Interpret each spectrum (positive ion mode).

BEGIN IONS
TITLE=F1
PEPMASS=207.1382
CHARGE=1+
81.0702 11 C6H9+
91.0545 11 C7H7+
93.0699 16 C7H9+
95.0857 12 C7H11+
105.0700 13 C8H9+
107.0856 26 C8H11+
109.0649 14 C7H9O+ loss of C6H10O
109.1013 28 C8H13+ loss of C5H6O2
119.0856 24 C9H11+ loss of C4H8O2
121.1013 18 C9H13+ loss of C4H6O2
123.0807 19 C8H11O+ loss of C5H8O
133.1010 20 C10H13+ loss of C3H6O2
147.1169 35 C11H15+ loss of C2H4O2
149.0963 16 C10H13O+ loss of C3H6O
149.1327 52 C11H17+ loss of C2H2O2
151.0756 29 C9H11O2+ loss of C4H8
161.1326 45 C12H17+ loss of CH2O2
165.1277 35 C11H17O+ loss of C2H2O
171.1170 27 C13H15+ loss of 2 H2O
179.1431 18 C12H19O+ loss of CO
189.1276 69 C13H17O+ loss of H2O
207.1382 100 C13H19O2+ (precursor)
END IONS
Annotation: Ion formula C13H19O2+; adduct and structure open. (p = 0.99). Retention time: 7.2 min.

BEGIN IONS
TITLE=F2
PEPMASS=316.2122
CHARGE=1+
95.0857 5 C7H11+
107.0855 5 C8H11+
109.1014 8 C8H13+
123.0807 5 C8H11O+
125.0963 6 C8H13O+
135.0805 5 C9H11O+
137.0962 7 C9H13O+
139.0754 5 C8H11O2+
151.0759 5 C9H11O2+
153.0912 6 C9H13O2+
155.1069 5 C9H15O2+
175.1480 6 C13H19+
193.1585 5 C13H21O+
199.1483 6 C15H19+
217.1589 13 C15H21O+ loss of CH9NO4
221.1539 24 C14H21O2+ loss of C2H9NO3
235.1696 30 C15H23O2+ loss of CH7NO3
245.1538 23 C16H21O2+ loss of H9NO3
253.1799 11 C15H25O3+ loss of CH5NO2
263.1645 100 C16H23O3+ loss of 2 H2O + NH3
281.1750 46 C16H25O4+ loss of H2O + NH3
299.1851 19 C16H27O5+ loss of NH3
END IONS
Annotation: Ion C16H30NO5+, likely [M+NH4]+ of C16H26O5; structure open. (p = 0.92). Retention time: 7.2 min.

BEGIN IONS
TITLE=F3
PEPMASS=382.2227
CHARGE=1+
101.0599 86 C5H9O2+
115.0757 31 C6H11O2+
121.1011 15 C9H13+
149.0597 15 C9H9O2+
155.1063 21 C9H15O2+
203.1064 14 C13H15O2+
259.1691 15 C17H23O2+
269.1536 15 C18H21O2+
273.1126 19
283.1693 27 C19H23O2+ loss of CH9NO4
287.1636 21 C18H23O3+ loss of C2H9NO3
293.1544 19 C20H21O2+ loss of H11NO4
301.1444 15 C18H21O4+ loss of C2H11NO2
301.1800 28 C19H25O3+ loss of CH7NO3
311.1647 55 C20H23O3+ loss of H9NO3
319.1538 13 C18H23O5+ loss of C2H9NO
319.1910 19 C19H27O4+ loss of CH5NO2
329.1751 79 C20H25O4+ loss of 2 H2O + NH3
347.1479 26
347.1857 100 C20H27O5+ loss of H2O + NH3
365.1585 20
365.1964 79 C20H29O6+ loss of NH3
END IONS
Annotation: Ion C20H32NO6+, likely [M+NH4]+ of C20H28O6; structure open. (p = 0.99). Retention time: 7.2 min.
Ranked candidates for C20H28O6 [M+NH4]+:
- 7% Amarolide, CC1CC(O)C(=O)C2(C)C1CC1OC(=O)CC3C(C)C(=O)C(O)C2C13C
- 5% Penioxalicin, C=C1CC2OC(=O)C(C)C2C(C)(CC(=O)O)C1CCC(C)=C(C)C(=O)O
- 88% not listed

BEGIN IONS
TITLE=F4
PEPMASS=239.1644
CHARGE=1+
81.0701 7 C6H9+
93.0701 8 C7H9+
95.0857 8 C7H11+
99.0442 9 C5H7O2+
101.0599 12 C5H9O2+
109.1014 8 C8H13+
119.0859 7 C9H11+
121.1014 26 C9H13+
123.0806 100 C8H11O+
133.1012 7 C10H13+
147.1169 8 C11H15+ loss of C3H8O3
151.0756 14 C9H11O2+ loss of C5H12O
161.1328 16 C12H17+ loss of C2H6O3
163.1119 16 C11H15O+ loss of C3H8O2
171.1170 14 C13H15+ loss of CH8O3
181.1226 10 C11H17O2+ loss of C3H6O
189.1276 15 C13H17O+ loss of CH6O2
203.1434 7 C14H19O+ loss of 2 H2O
207.1382 18 C13H19O2+ loss of CH4O
211.1696 8 C13H23O2+ loss of CO
221.1537 13 C14H21O2+ loss of H2O
239.1644 60 C14H23O3+ (precursor)
END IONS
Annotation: Ion formula C14H23O3+; adduct and structure open. (p = 1.00). Retention time: 7.2 min.

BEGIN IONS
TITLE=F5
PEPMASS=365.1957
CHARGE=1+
101.0600 5 C5H9O2+
107.0858 5 C8H11+
109.0651 5 C7H9O+
119.0860 5 C9H11+
123.0808 6 C8H11O+
145.1014 4 C11H13+
149.0602 6 C9H9O2+
149.0961 4 C10H13O+
157.1020 5 C12H13+
177.0918 4 C11H13O2+
203.1072 5 C13H15O2+
221.1176 5 C13H17O3+
273.1121 9
283.1700 6 C19H23O2+ loss of CH6O4
287.1651 5 C18H23O3+ loss of C2H6O3
293.1532 5 C20H21O2+ loss of H8O4
301.1798 6 C19H25O3+ loss of CH2O2 + H2O
311.1644 9 C20H23O3+ loss of 3 H2O
329.1754 14 C20H25O4+ loss of 2 H2O
330.1788 4
347.1864 17 C20H27O5+ loss of H2O
365.1944 100 C20H29O6+ (precursor)
END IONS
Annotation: Ion formula C20H29O6+; adduct and structure open. (p = 1.00). Retention time: 7.2 min.

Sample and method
Source given for the study: environmental samples
Mass spectrometer: Q Exactive
Material: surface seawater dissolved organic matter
Extract: solid phase extraction (PPL)
Setting: pier surface seawater
Project: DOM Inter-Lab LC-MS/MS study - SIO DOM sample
